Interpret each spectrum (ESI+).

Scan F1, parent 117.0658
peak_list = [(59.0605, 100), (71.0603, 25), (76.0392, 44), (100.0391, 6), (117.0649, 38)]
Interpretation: Composition C4H9N2O2+; not identified further.
Fragment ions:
59.0605 = C2H7N2+ (loss of C2H2O2)
71.0603 = C3H7N2+ (loss of CH2O2)
76.0392 = C2H6NO2+ (loss of C2H3N)
100.0391 = C4H6NO2+ (loss of NH3)
117.0649 = C4H9N2O2+ (precursor)

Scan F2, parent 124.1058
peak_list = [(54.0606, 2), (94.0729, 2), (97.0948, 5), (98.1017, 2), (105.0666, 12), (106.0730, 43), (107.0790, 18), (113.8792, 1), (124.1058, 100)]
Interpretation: Unassigned.

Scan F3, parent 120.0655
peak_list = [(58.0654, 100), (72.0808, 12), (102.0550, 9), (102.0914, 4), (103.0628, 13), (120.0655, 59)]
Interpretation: Composition C4H10NO3+; not identified further. Likely class: Carboxylic acids and derivatives.
Possible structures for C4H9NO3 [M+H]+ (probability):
2-hydroxy-N,N-dimethyl-2-oxoethanamine oxide, C[N+](C)([O-])CC(=O)O (in silico): 7%
2-[hydroxy(methyl)amino]propanoic acid, CC(C(=O)O)N(C)O (in silico): 4%
none of these: 89%
Fragment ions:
58.0654 = C3H8N+ (loss of CH2O3)
102.0550 = C4H8NO2+ (loss of H2O)
120.0655 = C4H10NO3+ (precursor)

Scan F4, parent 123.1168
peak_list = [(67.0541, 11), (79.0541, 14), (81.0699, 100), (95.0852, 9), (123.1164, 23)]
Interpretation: Composition C9H15+; not identified further.
Fragment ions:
67.0541 = C5H7+ (loss of C4H8)
79.0541 = C6H7+ (loss of C3H8)
81.0699 = C6H9+ (loss of C3H6)
95.0852 = C7H11+ (loss of C2H4)
123.1164 = C9H15+ (precursor)

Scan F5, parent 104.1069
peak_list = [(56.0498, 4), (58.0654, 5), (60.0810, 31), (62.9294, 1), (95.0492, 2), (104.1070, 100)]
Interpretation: Choline, C[N+](C)(C)CCO; C5H14NO, [M]+. No standard was run. Likely class: Organonitrogen compounds.
Possible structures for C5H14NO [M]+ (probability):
Choline, C[N+](C)(C)CCO: 92%
none of these: 8%
Fragment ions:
56.0498 = C3H6N+ (loss of C2H8O)
58.0654 = C3H8N+ dimethyliminium
60.0810 = C3H10N+ protonated trimethylamine
104.1070 = C5H14NO+ (precursor)

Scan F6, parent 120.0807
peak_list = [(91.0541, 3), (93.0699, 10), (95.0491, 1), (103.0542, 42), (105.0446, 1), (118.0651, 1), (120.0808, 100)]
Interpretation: Composition C8H10N+; not identified further.
Fragment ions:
91.0541 = C7H7+ (loss of CH3N)
93.0699 = C7H9+ (loss of HCN)
103.0542 = C8H7+ (loss of NH3)
120.0808 = C8H10N+ (precursor)

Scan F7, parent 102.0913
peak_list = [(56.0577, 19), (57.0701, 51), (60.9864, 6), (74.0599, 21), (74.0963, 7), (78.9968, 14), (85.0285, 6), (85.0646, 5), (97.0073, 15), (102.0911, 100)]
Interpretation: Composition C5H12NO+; not identified further.
Fragment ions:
57.0701 = C4H9+ (loss of CH3NO)
74.0599 = C3H8NO+ (loss of C2H4)
74.0963 = C4H12N+ (loss of CO)
85.0646 = C5H9O+ (loss of NH3)
102.0911 = C5H12NO+ (precursor)

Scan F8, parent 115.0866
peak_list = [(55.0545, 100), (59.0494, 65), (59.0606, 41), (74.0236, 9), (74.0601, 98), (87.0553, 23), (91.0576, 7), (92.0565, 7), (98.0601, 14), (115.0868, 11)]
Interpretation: Composition C5H11N2O+; not identified further.
Fragment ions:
55.0545 = C4H7+ (loss of CH4N2O)
59.0494 = C3H7O+ (loss of C2H4N2)
59.0606 = C2H7N2+ (loss of C3H4O)
74.0601 = C3H8NO+ (loss of C2H3N)
87.0553 = C3H7N2O+ (loss of C2H4)
98.0601 = C5H8NO+ (loss of NH3)
115.0868 = C5H11N2O+ (precursor)

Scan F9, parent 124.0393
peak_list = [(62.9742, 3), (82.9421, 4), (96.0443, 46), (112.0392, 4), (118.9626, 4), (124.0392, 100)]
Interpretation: Likely formula C6H5NO2 ([M+H]+, ion C6H6NO2+).
Possible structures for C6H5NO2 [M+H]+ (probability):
Picolinic acid, O=C(O)c1ccccn1: 38%
none of these: 62%
Fragment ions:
96.0443 = C5H6NO+ (loss of CO)
124.0392 = C6H6NO2+ (precursor)

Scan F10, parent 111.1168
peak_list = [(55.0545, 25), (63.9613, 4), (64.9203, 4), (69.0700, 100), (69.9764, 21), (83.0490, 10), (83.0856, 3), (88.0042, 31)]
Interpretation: Composition C8H15+; not identified further.
Fragment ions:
55.0545 = C4H7+ (loss of C4H8)
69.0700 = C5H9+ (loss of C3H6)

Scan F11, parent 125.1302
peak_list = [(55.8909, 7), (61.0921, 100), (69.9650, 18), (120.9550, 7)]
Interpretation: Unknown.

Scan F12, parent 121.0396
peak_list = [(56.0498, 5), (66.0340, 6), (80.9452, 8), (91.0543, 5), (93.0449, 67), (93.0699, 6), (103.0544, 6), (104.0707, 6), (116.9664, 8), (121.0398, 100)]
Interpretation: Composition C6H5N2O+; not identified further.
Possible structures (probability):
Urocanic acid, O=C(O)C=Cc1cnc[nH]1 as [M+H-H2O]+: 24%
2-formylpyrrole-1-carbonitrile, N#Cn1cccc1C=O as [M+H]+: 4%
none of these: 72%
Fragment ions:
66.0340 = C4H4N+ (loss of C2HNO)
93.0449 = C5H5N2+ (loss of CO)
121.0398 = C6H5N2O+ (precursor)

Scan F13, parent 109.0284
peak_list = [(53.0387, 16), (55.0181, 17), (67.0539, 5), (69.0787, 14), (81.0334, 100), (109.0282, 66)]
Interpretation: Composition C6H5O2+; not identified further.
Fragment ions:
53.0387 = C4H5+ (loss of C2O2)
55.0181 = C3H3O+ (loss of C3H2O)
81.0334 = C5H5O+ (loss of CO)
109.0282 = C6H5O2+ (precursor)

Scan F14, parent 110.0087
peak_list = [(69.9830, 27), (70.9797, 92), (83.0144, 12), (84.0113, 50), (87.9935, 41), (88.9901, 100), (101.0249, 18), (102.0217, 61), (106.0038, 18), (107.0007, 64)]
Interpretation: Unassigned.

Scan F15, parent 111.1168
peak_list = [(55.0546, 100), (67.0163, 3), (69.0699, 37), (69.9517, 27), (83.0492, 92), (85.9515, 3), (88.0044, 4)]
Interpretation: Composition C8H15+; not identified further.
Fragment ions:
55.0546 = C4H7+ (loss of C4H8)
69.0699 = C5H9+ (loss of C3H6)

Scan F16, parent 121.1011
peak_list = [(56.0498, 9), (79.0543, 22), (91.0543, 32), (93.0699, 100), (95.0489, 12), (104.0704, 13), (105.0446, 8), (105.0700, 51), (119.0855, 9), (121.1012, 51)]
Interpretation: Composition C9H13+; not identified further.
Possible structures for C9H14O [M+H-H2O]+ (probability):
2-methylocta-3,5,7-trien-2-ol, C=CC=CC=CC(C)(C)O: 13%
nona-3,5,7-trien-2-ol, CC=CC=CC=CC(C)O: 9%
2,6-dimethylhept-5-en-3-yn-2-ol, CC(C)=CC#CC(C)(C)O: 4%
none of these: 74%
Fragment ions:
79.0543 = C6H7+ (loss of C3H6)
91.0543 = C7H7+ (loss of C2H6)
93.0699 = C7H9+ (loss of C2H4)
105.0700 = C8H9+ (loss of CH4)
121.1012 = C9H13+ (precursor)

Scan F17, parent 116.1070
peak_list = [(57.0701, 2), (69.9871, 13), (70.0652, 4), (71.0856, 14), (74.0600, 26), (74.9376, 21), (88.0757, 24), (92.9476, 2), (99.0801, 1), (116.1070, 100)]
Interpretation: Composition C6H14NO+; not identified further. Likely class: Fatty Acyls.
Fragment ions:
57.0701 = C4H9+ (loss of C2H5NO)
70.0652 = C4H8N+ (loss of C2H6O)
71.0856 = C5H11+ (loss of CH3NO)
74.0600 = C3H8NO+ (loss of C3H6)
88.0757 = C4H10NO+ (loss of C2H4)
99.0801 = C6H11O+ (loss of NH3)
116.1070 = C6H14NO+ (precursor)

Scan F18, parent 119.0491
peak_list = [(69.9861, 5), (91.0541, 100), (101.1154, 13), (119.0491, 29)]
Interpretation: Composition C8H7O+; not identified further.
Possible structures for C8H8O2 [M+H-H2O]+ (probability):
Phenylacetic acid, O=C(O)Cc1ccccc1: 30%
none of these: 70%
Fragment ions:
91.0541 = C7H7+ (loss of CO)
119.0491 = C8H7O+ (precursor)

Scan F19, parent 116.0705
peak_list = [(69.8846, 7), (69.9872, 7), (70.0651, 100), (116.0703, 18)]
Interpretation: Likely formula C5H9NO2 ([M+H]+, ion C5H10NO2+). Likely class: Carboxylic acids and derivatives.
Possible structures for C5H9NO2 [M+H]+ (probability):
Proline, O=C(O)C1CCCN1: 46%
Allylglycine, C=CCC(N)C(=O)O: 4%
none of these: 50%
Fragment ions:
70.0651 = C4H8N+ (loss of CH2O2)
116.0703 = C5H10NO2+ (precursor)

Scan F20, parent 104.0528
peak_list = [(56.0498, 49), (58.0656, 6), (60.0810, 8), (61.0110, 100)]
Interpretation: Likely formula C4H9NS ([M+H]+, ion C4H10NS+).
Possible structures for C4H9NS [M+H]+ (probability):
CSCCC=N (in silico): 15%
1-(methylsulfanylmethyl)aziridine, CSCN1CC1: 8%
N-(methylsulfanylmethyl)ethenamine, C=CNCSC: 7%
none of these: 70%
Fragment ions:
56.0498 = C3H6N+ (loss of CH4S)
58.0656 = C3H8N+ (loss of CH2S)
60.0810 = C3H10N+ (loss of CS)
61.0110 = C2H5S+ (loss of C2H5N)
